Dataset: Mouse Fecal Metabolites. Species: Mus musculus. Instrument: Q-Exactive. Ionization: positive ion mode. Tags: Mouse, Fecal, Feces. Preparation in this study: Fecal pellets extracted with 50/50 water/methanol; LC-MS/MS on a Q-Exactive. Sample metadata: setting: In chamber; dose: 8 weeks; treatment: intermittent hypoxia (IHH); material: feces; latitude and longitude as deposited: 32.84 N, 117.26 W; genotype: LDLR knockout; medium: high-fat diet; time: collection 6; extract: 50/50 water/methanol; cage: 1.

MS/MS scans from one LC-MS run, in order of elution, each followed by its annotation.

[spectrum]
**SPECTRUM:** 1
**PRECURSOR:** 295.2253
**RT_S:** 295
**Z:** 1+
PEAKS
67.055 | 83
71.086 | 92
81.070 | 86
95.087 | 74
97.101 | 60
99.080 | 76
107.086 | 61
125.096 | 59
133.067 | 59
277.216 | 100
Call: Ion formula C18H31O3+; adduct and structure open. Estimated probability 1.00.
Fragment ions: 277.216 C18H29O2+ loss of H2O | 125.096 C8H13O+ | 107.086 C8H11+ | 99.080 C6H11O+ | 97.101 C7H13+ | 95.087 C7H11+ | 81.070 C6H9+ | 71.086 C5H11+ | 67.055 C5H7+

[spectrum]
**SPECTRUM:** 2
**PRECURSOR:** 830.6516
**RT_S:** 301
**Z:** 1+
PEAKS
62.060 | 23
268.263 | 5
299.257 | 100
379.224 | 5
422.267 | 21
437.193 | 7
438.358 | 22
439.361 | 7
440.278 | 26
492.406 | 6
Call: Not annotated.

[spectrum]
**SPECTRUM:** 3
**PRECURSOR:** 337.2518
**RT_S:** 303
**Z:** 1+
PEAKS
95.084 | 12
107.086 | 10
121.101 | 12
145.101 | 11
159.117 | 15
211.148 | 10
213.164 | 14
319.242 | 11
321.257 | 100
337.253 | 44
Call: The ion is best explained as C24H33O+.
Fragment ions: 337.253 C24H33O+ (precursor) | 319.242 C24H31+ loss of H2O | 213.164 C16H21+ | 211.148 C16H19+ | 159.117 C12H15+ | 145.101 C11H13+ | 121.101 C9H13+ | 107.086 C8H11+
